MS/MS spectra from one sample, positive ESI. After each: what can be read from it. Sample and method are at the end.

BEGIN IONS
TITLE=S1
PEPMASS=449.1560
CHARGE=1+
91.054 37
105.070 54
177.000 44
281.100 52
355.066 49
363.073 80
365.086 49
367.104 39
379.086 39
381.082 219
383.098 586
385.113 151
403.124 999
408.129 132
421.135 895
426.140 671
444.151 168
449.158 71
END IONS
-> Unassigned. tR 13.1 min.

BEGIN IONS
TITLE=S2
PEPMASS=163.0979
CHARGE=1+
81.045 367 C4H5N2+ (loss of C4H6N2)
82.053 400
95.060 104 C5H7N2+ (loss of C3H4N2)
97.076 98 C5H9N2+ (loss of C3H2N2)
98.071 29
110.071 22
120.056 19
121.076 45 C7H9N2+ (loss of CH2N2)
122.071 885 C6H8N3+ (loss of C2H3N)
123.079 379 C6H9N3+•
136.087 312 C7H10N3+ (loss of HCN)
140.082 191
146.071 35
163.098 999 C8H11N4+ (precursor)
END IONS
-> The ion is C8H11N4+. tR 13.1 min.

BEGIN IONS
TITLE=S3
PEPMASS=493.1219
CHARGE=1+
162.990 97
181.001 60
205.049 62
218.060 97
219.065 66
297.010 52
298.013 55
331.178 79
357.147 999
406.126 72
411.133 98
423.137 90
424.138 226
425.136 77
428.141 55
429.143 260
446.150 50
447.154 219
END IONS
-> No confident match or formula. tR 13.1 min.

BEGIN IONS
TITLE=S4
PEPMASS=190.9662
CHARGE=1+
107.086 20
111.044 26
129.010 177
131.085 21
139.006 89
145.102 49
146.976 223 C6H5Cl2+ (loss of CO2)
172.956 999 C7H3Cl2O+ (loss of H2O)
173.096 44
190.966 855 C7H5Cl2O2+ (precursor)
END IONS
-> Ion C7H5Cl2O2+, likely [M+H]+ of C7H4Cl2O2; structure open. Likely class: Benzene and substituted derivatives. tR 13.8 min.
Chance of each structure for C7H4Cl2O2 [M+H]+: 2,4-Dichlorobenzoic acid, O=C(O)c1ccc(Cl)cc1Cl 0.21; 2,6-dichlorobenzoic acid, O=C(O)c1c(Cl)cccc1Cl 0.10; 2,5-dichlorobenzoic acid, O=C(O)c1cc(Cl)ccc1Cl 0.09; 3,4-dichlorobenzoic acid, O=C(O)c1ccc(Cl)c(Cl)c1 0.05; 2,3-dichlorobenzoic acid, O=C(O)c1cccc(Cl)c1Cl 0.05; other 0.50

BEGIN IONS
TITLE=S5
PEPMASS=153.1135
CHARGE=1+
83.061 30
85.076 114 C4H9N2+ (loss of C3H4N2)
89.002 35
95.060 222 C5H7N2+ (loss of C2H6N2)
97.076 22
109.076 60 C6H9N2+ (loss of CH4N2)
110.071 209 C5H8N3+ (loss of C2H5N)
111.067 25
111.080 106
111.092 280 C6H11N2+ (loss of CH2N2)
112.087 999 C5H10N3+ (loss of C2H3N)
126.103 41 C6H12N3+ (loss of HCN)
136.087 365 C7H10N3+ (loss of NH3)
153.114 555 C7H13N4+ (precursor)
END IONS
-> The ion is C7H13N4+. tR 13.0 min.

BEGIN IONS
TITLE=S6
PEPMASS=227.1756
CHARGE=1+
83.086 45 C6H11+ (loss of C6H12N2O2)
100.112 999 C6H14N+ (loss of C6H9NO2)
107.086 21
209.165 323 C12H21N2O+ (loss of H2O)
227.176 574 C12H23N2O2+ (precursor)
END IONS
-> The ion is C12H23N2O2+. tR 13.3 min.

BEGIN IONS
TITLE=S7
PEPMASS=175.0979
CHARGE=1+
80.050 24 C5H6N+ (loss of C4H5N3)
81.045 22 C4H5N2+ (loss of C5H6N2)
82.053 30
83.061 112 C4H7N2+ (loss of C5H4N2)
92.037 20
93.045 198 C5H5N2+ (loss of C4H6N2)
95.060 35 C5H7N2+ (loss of C4H4N2)
107.061 129 C6H7N2+ (loss of C3H4N2)
108.068 22
111.055 41
120.056 21 C6H6N3+ (loss of C3H5N)
122.071 34 C6H8N3+ (loss of C3H3N)
123.079 22
134.072 518 C7H8N3+ (loss of C2H3N)
135.079 413 C7H9N3+•
148.087 188 C8H10N3+ (loss of HCN)
158.071 41 C9H8N3+ (loss of NH3)
175.098 999 C9H11N4+ (precursor)
END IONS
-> The ion is C9H11N4+. tR 13.0 min.

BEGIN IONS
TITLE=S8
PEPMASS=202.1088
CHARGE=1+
79.029 80 C4H3N2+ (loss of C6H9N3)
93.045 89 C5H5N2+ (loss of C5H7N3)
95.060 25
119.060 25
120.056 206 C6H6N3+ (loss of C4H6N2)
121.064 56
134.071 64 C7H8N3+ (loss of C3H4N2)
136.087 28
161.082 999 C8H9N4+ (loss of C2H3N)
162.090 62
175.098 63 C9H11N4+ (loss of HCN)
179.093 238
202.109 517 C10H12N5+ (precursor)
END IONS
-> The ion is C10H12N5+. tR 13.0 min.

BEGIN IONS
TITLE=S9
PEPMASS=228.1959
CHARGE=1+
81.070 218 C6H9+ (loss of C7H17NO2)
83.086 150 C6H11+ (loss of C7H15NO2)
95.086 420 C7H11+ (loss of C6H15NO2)
97.101 114 C7H13+ (loss of C6H13NO2)
100.112 247 C6H14N+ (loss of C7H12O2)
101.116 154
109.101 214 C8H13+ (loss of C5H13NO2)
116.952 166
117.960 159
118.967 118
119.975 299
145.955 112
163.965 501
175.148 185 C13H19+ (loss of 2 H2O + NH3)
187.098 254
196.170 999 C12H22NO+ (loss of CH4O)
210.169 142
228.196 835 C13H26NO2+ (precursor)
END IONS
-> The ion is C13H26NO2+. tR 13.1 min.

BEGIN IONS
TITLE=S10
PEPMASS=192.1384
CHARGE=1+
91.054 23
100.024 56
100.076 62 C5H10NO+ (loss of C7H8)
105.003 27
109.065 27
110.009 35
119.049 999 C8H7O+ (loss of C4H11N)
128.019 388
146.030 50
192.138 877 C12H18NO+ (precursor)
END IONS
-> The ion is C12H18NO+. Likely class: Benzene and substituted derivatives. tR 13.1 min.

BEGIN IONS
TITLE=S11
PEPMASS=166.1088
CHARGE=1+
124.087 171 C6H10N3+ (loss of CH2N2)
125.082 999 C5H9N4+ (loss of C2H3N)
149.082 181 C7H9N4+ (loss of NH3)
166.109 329 C7H12N5+ (precursor)
END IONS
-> The ion is C7H12N5+. tR 13.0 min.

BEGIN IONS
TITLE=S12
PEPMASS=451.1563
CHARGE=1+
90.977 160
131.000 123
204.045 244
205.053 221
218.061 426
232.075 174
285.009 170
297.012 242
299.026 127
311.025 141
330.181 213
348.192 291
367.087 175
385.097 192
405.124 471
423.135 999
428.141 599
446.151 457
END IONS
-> Unknown. tR 13.1 min.

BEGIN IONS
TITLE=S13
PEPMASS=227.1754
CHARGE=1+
81.070 27
83.086 49 C6H11+ (loss of C6H12N2O2)
93.070 26
95.086 30
100.112 999 C6H14N+ (loss of C6H9NO2)
107.086 36
109.065 32
109.101 24
121.101 36
135.080 26
149.096 38
153.091 25
167.107 24
181.123 24
191.107 30
209.116 35
209.165 333 C12H21N2O+ (loss of H2O)
227.176 576 C12H23N2O2+ (precursor)
END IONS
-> The ion is C12H23N2O2+. tR 13.7 min.

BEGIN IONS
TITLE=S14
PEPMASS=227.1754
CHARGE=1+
81.070 27
83.085 45 C6H11+ (loss of C6H12N2O2)
93.070 24
95.086 21
100.112 999 C6H14N+ (loss of C6H9NO2)
107.086 28
109.065 26
109.101 21
121.101 38
123.081 27
149.096 26
163.112 21
191.107 26
209.117 27
209.165 310 C12H21N2O+ (loss of H2O)
227.176 539 C12H23N2O2+ (precursor)
END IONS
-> The ion is C12H23N2O2+. tR 13.6 min.

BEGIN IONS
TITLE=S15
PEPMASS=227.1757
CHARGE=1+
83.086 42 C6H11+ (loss of C6H12N2O2)
100.112 999 C6H14N+ (loss of C6H9NO2)
114.956 42
115.964 29
116.972 32
117.980 60
132.967 28
161.970 83
162.974 48
209.165 311 C12H21N2O+ (loss of H2O)
227.176 606 C12H23N2O2+ (precursor)
END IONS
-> The ion is C12H23N2O2+. tR 13.2 min.

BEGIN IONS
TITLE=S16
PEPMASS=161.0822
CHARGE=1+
79.029 182 C4H3N2+ (loss of C4H6N2)
81.045 23
93.045 184 C5H5N2+ (loss of C3H4N2)
95.060 43 C5H7N2+ (loss of C3H2N2)
96.044 35
107.060 30
111.055 23
119.061 45 C7H7N2+ (loss of CH2N2)
120.056 645 C6H6N3+ (loss of C2H3N)
121.064 959 C6H7N3+•
134.071 163 C7H8N3+ (loss of HCN)
138.066 122
144.056 20
161.082 999 C8H9N4+ (precursor)
END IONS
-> The ion is C8H9N4+. tR 13.0 min.

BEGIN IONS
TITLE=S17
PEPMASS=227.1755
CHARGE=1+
81.070 26
83.086 56 C6H11+ (loss of C6H12N2O2)
93.070 34
95.086 38
100.112 999 C6H14N+ (loss of C6H9NO2)
107.086 36
109.101 35
121.065 23
121.101 35
123.081 24
125.096 22
126.055 25
149.096 42 C10H13O+ (loss of C2H10N2O)
167.107 26
181.086 22
209.118 29
209.165 319 C12H21N2O+ (loss of H2O)
227.176 567 C12H23N2O2+ (precursor)
END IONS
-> The ion is C12H23N2O2+. tR 13.8 min.

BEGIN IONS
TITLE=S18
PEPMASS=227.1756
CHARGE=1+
83.086 50 C6H11+ (loss of C6H12N2O2)
100.112 999 C6H14N+ (loss of C6H9NO2)
209.165 336 C12H21N2O+ (loss of H2O)
227.176 566 C12H23N2O2+ (precursor)
END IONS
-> The ion is C12H23N2O2+. tR 13.3 min.

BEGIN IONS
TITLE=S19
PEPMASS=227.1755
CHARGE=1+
83.086 43 C6H11+ (loss of C6H12N2O2)
93.070 25
95.086 21
100.112 999 C6H14N+ (loss of C6H9NO2)
107.085 29
109.101 23
121.101 31
123.081 22
163.112 24
167.107 20
181.122 22
191.107 23
209.118 28
209.165 320 C12H21N2O+ (loss of H2O)
227.176 541 C12H23N2O2+ (precursor)
END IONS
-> The ion is C12H23N2O2+. tR 13.5 min.

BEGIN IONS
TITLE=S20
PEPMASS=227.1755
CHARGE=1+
83.085 41 C6H11+ (loss of C6H12N2O2)
95.086 22
100.112 999 C6H14N+ (loss of C6H9NO2)
107.086 22
117.139 21
121.101 23
149.096 23
209.165 322 C12H21N2O+ (loss of H2O)
227.176 579 C12H23N2O2+ (precursor)
END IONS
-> The ion is C12H23N2O2+. tR 13.4 min.

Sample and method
Source given for the study: environmental samples
Instrument: Q Exactive
Study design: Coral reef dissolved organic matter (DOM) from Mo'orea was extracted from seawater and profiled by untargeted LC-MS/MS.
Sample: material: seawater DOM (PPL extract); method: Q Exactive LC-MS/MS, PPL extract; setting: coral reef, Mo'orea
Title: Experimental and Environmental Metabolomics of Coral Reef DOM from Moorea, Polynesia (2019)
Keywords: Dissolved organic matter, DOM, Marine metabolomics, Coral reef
